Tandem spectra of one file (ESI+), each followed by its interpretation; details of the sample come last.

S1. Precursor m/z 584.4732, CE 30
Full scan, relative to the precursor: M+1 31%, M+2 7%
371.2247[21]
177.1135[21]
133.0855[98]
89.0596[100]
Ion formula C30H66NO9+; adduct and structure open. (p = 0.97). Elutes at 1310 s.
Peak formulas, by exact mass: 89.0596 C4H9O2+; 133.0855 C6H13O3+; 177.1135 C11H15NO+•

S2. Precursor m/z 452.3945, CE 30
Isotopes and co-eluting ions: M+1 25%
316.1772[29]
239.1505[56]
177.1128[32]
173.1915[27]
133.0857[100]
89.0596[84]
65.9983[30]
Ion formula C24H54NO6+; adduct and structure open. (p = 0.99). Elutes at 1310 s.

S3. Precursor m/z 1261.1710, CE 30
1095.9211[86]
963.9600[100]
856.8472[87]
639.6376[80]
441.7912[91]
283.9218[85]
Not annotated. Elutes at 1311 s.

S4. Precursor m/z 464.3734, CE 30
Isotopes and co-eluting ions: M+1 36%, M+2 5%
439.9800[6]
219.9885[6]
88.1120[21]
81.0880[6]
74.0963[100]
Ion formula C28H50NO4+; adduct and structure open. (p = 0.93). Elutes at 1308 s.
Peak formulas, by exact mass: 74.0963 C4H12N+; 88.1120 C5H14N+

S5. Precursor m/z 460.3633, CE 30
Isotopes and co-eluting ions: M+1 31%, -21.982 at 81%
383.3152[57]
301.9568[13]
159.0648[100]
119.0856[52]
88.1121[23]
Ion formula C25H50NO6+; adduct and structure open. (p = 0.98). Elutes at 1313 s.
Peak formulas, by exact mass: 119.0856 C9H11+; 159.0648 C7H11O4+; 383.3152 C23H43O4+ (C2H7NO2 lost)

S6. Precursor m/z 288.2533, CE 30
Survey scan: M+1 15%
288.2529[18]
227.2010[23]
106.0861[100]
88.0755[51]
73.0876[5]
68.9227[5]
[M+H]+ of C16H33NO3: Lauryl diethanolamide, CCCCCCCCCCCC(=O)N(CCO)CCO, or an isomer much like it. (p = 0.99). Elutes at 1308 s.
Chance of each structure for C16H33NO3 [M+H]+: Lauryl diethanolamide, CCCCCCCCCCCC(=O)N(CCO)CCO (0.16); something else (0.84)
Peak formulas, by exact mass: 88.0755 C4H10NO+; 106.0861 C4H12NO2+; 227.2010 C14H27O2+ (C2H7NO lost); 288.2529 precursor

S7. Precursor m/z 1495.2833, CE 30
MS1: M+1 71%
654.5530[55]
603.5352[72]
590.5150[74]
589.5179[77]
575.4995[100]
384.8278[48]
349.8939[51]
No annotation. Elutes at 1308 s.

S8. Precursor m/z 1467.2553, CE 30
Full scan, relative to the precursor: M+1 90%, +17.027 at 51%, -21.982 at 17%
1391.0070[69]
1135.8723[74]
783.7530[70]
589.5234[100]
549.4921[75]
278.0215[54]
Not annotated. Elutes at 1304 s.

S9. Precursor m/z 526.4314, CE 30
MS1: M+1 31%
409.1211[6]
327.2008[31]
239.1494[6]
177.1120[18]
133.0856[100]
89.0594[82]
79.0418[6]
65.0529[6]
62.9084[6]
Ion C27H60NO8+, likely [M+NH4]+ of C27H56O8; structure open. Likely class: Organooxygen compounds. (p = 0.98). Elutes at 1305 s.
Chance of each structure for C27H56O8 [M+NH4]+: CCCCCCCCCCCCCOCCOCCOCCOCCOCCOCCOCCO (0.19); CCCCCCCCCCCC(C)OCCOCCOCCOCCOCCOCCOCCO (in silico) (0.10); something else (0.71)
Peak formulas, by exact mass: 239.1494 C10H23O6+; 327.2008 C14H31O8+

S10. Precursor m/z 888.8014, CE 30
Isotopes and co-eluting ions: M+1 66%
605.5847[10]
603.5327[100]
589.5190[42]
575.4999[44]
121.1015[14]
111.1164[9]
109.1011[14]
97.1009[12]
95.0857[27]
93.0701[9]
[M+NH4]+ of TG 53:3, C56H102O6 (rule-based lipid annotation). Elutes at 1305 s.
Peak formulas, by exact mass: 93.0701 C7H9+; 95.0857 C7H11+; 97.1009 C7H13+; 109.1011 C8H13+; 111.1164 C8H15+; 121.1015 C9H13+; 589.5190 C38H69O4+; 603.5327 C39H71O4+; 605.5847 C40H77O3+

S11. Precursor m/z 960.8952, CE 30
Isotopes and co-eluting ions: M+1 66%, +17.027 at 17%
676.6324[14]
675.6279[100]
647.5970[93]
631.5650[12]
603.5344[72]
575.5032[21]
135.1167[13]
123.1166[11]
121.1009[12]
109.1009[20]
[M+NH4]+ of TG 58:2, C61H114O6 (rule-based lipid annotation). Elutes at 1306 s.
Peak formulas, by exact mass: 109.1009 C8H13+; 121.1009 C9H13+; 123.1166 C9H15+; 135.1167 C10H15+; 575.5032 C37H67O4+; 603.5344 C39H71O4+; 631.5650 C41H75O4+; 647.5970 C42H79O4+; 675.6279 C44H83O4+

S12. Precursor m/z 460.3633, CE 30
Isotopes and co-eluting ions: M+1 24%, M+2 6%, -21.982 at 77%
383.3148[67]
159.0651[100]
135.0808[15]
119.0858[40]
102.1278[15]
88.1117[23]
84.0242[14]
Ion formula C25H50NO6+; adduct and structure open. (p = 0.99). Elutes at 1307 s.
Peak formulas, by exact mass: 119.0858 C9H11+; 135.0808 C9H11O+; 159.0651 C7H11O4+; 383.3148 C23H43O4+ (C2H7NO2 lost)

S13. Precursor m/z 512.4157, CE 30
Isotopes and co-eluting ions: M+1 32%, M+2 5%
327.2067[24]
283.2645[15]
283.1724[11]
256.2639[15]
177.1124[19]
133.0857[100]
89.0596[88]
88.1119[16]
Ion C26H58NO8+, likely [M+NH4]+ of C26H54O8; structure open. (p = 0.95). Elutes at 1305 s.
Chance of each structure for C26H54O8 [M+NH4]+: Dodecylheptaglycol, CCCCCCCCCCCCOCCOCCOCCOCCOCCOCCOCCO (0.30); CCCCCCCCCCC(C)OCCOCCOCCOCCOCCOCCOCCO (in silico) (0.05); something else (0.65)
Peak formulas, by exact mass: 89.0596 C4H9O2+; 133.0857 C6H13O3+; 177.1124 C8H17O4+; 256.2639 C16H34NO+

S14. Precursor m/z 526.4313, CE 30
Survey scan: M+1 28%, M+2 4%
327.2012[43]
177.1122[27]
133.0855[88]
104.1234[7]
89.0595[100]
Ion C27H60NO8+, likely [M+NH4]+ of C27H56O8; structure open. Likely class: Organooxygen compounds. (p = 0.99). Elutes at 1311 s.
Chance of each structure for C27H56O8 [M+NH4]+: CCCCCCCCCCCCCOCCOCCOCCOCCOCCOCCOCCO (0.19); CCCCCCCCCCCC(C)OCCOCCOCCOCCOCCOCCOCCO (in silico) (0.10); something else (0.71)
Peak formulas, by exact mass: 327.2012 C14H31O8+

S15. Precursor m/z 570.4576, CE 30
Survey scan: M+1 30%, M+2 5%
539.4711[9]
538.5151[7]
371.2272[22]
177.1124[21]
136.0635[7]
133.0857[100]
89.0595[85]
Ion C29H64NO9+, likely [M+NH4]+ of C29H60O9; structure open. Likely class: Organooxygen compounds. (p = 0.95). Elutes at 1310 s.
Chance of each structure for C29H60O9 [M+NH4]+: CCCCCCCCCCCC(C)OCCOCCOCCOCCOCCOCCOCCOCCO (0.26); CCCCCCCCCCCCCOCCOCCOCCOCCOCCOCCOCCOCCO (0.14); CCCCCCCCCCC(CC)OCCOCCOCCOCCOCCOCCOCCOCCO (in silico) (0.04); CCCCCCC(CCCCCC)OCCOCCOCCOCCOCCOCCOCCOCCO (in silico) (0.03); something else (0.53)
Peak formulas, by exact mass: 89.0595 C4H9O2+; 133.0857 C6H13O3+; 177.1124 C8H17O4+; 371.2272 C16H35O9+

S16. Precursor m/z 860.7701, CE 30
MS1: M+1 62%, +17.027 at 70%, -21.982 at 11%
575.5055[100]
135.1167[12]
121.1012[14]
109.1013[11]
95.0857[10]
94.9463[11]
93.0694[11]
[M+NH4]+ of TG 51:3, C54H98O6 (rule-based lipid annotation). Elutes at 1308 s.
Peak formulas, by exact mass: 93.0694 C7H9+; 95.0857 C7H11+; 109.1013 C8H13+; 121.1012 C9H13+; 135.1167 C10H15+

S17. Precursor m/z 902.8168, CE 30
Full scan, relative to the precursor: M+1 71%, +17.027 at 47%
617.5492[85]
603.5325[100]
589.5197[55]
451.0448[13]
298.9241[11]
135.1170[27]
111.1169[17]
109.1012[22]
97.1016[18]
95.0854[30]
triacylglycerol; TG 54:3; C57H104O6; [M+NH4]+. Elutes at 1307 s.
Peak formulas, by exact mass: 95.0854 C7H11+; 97.1016 C7H13+; 109.1012 C8H13+; 111.1169 C8H15+; 135.1170 C10H15+; 589.5197 C38H69O4+; 603.5325 C39H71O4+; 617.5492 C40H73O4+

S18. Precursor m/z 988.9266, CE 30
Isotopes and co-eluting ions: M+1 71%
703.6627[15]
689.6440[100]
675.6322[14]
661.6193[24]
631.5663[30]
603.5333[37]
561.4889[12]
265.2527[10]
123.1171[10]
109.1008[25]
[M+NH4]+ of TG 60:2, C63H118O6 (rule-based lipid annotation). Only the total of carbons and double bonds is known. Elutes at 1306 s.
Peak formulas, by exact mass: 109.1008 C8H13+; 123.1171 C9H15+; 265.2527 C18H33O+; 603.5333 C39H71O4+; 631.5663 C41H75O4+; 689.6440 C45H85O4+

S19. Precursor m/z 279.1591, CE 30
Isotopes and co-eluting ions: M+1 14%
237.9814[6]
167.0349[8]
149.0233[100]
Ion formula C16H23O4+; adduct and structure open. (p = 0.90). Elutes at 1307 s.
Chance of each structure for C16H22O4 [M+H]+: Diisobutyl phthalate, CC(C)COC(=O)c1ccccc1C(=O)OCC(C)C (0.26); Dibutyl phthalate, CCCCOC(=O)c1ccccc1C(=O)OCCCC (0.08); Octyl hydrogen phthalate, CCCCCCCCOC(=O)c1ccccc1C(=O)O (0.07); 2-Methyl butyl propyl phthalate, CCCOC(=O)c1ccccc1C(=O)OCC(C)CC (0.03); something else (0.56)
Peak formulas, by exact mass: 149.0233 C8H5O3+

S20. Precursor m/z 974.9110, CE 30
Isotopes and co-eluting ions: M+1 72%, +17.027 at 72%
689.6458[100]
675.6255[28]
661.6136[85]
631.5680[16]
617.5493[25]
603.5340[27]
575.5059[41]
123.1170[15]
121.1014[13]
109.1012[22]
triacylglycerol; TG 59:2; C62H116O6; [M+NH4]+. Elutes at 1313 s.
Peak formulas, by exact mass: 109.1012 C8H13+; 121.1014 C9H13+; 123.1170 C9H15+; 603.5340 C39H71O4+; 617.5493 C40H73O4+; 661.6136 C43H81O4+; 675.6255 C44H83O4+

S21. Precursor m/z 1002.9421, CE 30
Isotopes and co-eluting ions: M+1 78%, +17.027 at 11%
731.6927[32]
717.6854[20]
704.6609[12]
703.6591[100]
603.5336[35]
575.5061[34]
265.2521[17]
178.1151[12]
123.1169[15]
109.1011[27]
triacylglycerol; TG 61:2; C64H120O6; [M+NH4]+. Elutes at 1309 s.
Peak formulas, by exact mass: 109.1011 C8H13+; 123.1169 C9H15+; 265.2521 C18H33O+; 603.5336 C39H71O4+; 703.6591 C46H87O4+

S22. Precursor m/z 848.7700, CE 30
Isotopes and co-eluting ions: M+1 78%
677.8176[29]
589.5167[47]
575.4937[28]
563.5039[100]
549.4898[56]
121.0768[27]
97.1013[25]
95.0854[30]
Lipid: TG 50:2 (C53H98O6, [M+NH4]+). Only the total of carbons and double bonds is known. Elutes at 1310 s.
Peak formulas, by exact mass: 95.0854 C7H11+; 97.1013 C7H13+; 563.5039 C36H67O4+; 589.5167 C38H69O4+

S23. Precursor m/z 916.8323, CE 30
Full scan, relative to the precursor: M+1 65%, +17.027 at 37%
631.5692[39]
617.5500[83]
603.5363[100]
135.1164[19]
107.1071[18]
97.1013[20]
[M+NH4]+ of TG 55:3, C58H106O6 (rule-based lipid annotation). Elutes at 1311 s.
Peak formulas, by exact mass: 97.1013 C7H13+; 135.1164 C10H15+; 617.5500 C40H73O4+

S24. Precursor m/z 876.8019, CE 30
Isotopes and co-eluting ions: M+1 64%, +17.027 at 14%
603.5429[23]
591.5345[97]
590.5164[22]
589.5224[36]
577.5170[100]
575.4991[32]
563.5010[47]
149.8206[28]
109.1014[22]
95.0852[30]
Ion formula C55H106NO6+; adduct and structure open. (p = 1.00). Elutes at 1311 s.
Peak formulas, by exact mass: 95.0852 C7H11+; 109.1014 C8H13+; 563.5010 C36H67O4+; 577.5170 C37H69O4+; 591.5345 C38H71O4+

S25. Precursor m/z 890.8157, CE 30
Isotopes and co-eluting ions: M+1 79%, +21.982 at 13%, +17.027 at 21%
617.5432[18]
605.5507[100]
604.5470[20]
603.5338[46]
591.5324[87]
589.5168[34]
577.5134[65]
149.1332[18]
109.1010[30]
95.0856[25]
triacylglycerol; TG 53:2; C56H104O6; [M+NH4]+. Elutes at 1308 s.
Peak formulas, by exact mass: 95.0856 C7H11+; 109.1010 C8H13+; 589.5168 C38H69O4+; 591.5324 C38H71O4+; 603.5338 C39H71O4+; 605.5507 C39H73O4+

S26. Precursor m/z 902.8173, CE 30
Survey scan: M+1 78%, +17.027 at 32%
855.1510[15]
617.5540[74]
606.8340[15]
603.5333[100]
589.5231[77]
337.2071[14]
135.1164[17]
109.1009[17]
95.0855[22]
Lipid: TG 54:3 (C57H104O6, [M+NH4]+). Elutes at 1313 s.
Peak formulas, by exact mass: 95.0855 C7H11+; 109.1009 C8H13+; 135.1164 C10H15+; 603.5333 C39H71O4+

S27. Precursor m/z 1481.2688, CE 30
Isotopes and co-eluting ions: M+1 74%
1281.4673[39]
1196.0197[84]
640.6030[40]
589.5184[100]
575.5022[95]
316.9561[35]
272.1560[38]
Not annotated. Elutes at 1304 s.

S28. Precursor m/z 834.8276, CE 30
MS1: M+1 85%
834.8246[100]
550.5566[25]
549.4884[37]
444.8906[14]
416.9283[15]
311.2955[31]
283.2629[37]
Unassigned. Elutes at 1309 s.

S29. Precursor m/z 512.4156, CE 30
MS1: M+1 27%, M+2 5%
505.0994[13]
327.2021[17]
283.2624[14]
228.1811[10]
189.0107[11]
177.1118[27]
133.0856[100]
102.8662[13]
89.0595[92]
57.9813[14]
Ion C26H58NO8+, likely [M+NH4]+ of C26H54O8; structure open. Likely class: Organooxygen compounds. (p = 0.93). Elutes at 1311 s.
Chance of each structure for C26H54O8 [M+NH4]+: Dodecylheptaglycol, CCCCCCCCCCCCOCCOCCOCCOCCOCCOCCOCCO (0.30); CCCCCCCCCCC(C)OCCOCCOCCOCCOCCOCCOCCO (in silico) (0.05); something else (0.65)
Peak formulas, by exact mass: 89.0595 C4H9O2+; 133.0856 C6H13O3+; 177.1118 C8H17O4+

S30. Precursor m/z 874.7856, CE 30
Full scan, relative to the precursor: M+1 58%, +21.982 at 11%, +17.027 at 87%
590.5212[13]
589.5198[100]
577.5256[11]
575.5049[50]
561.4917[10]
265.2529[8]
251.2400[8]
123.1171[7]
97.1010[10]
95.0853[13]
triacylglycerol; TG 52:3; C55H100O6; [M+NH4]+. Elutes at 1308 s.
Peak formulas, by exact mass: 95.0853 C7H11+; 97.1010 C7H13+; 123.1171 C9H15+; 265.2529 C18H33O+

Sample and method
Species: Caenorhabditis elegans
Mass spectrometer: Thermo Orbitrap ID-X Tribrid
Material: whole worms (day 1 adults)
Time: day 1 adult
Genotype: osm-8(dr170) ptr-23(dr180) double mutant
Method: positive mode lipidomics, C18
Medium: NGM plates with OP50, 51 mM NaCl
Run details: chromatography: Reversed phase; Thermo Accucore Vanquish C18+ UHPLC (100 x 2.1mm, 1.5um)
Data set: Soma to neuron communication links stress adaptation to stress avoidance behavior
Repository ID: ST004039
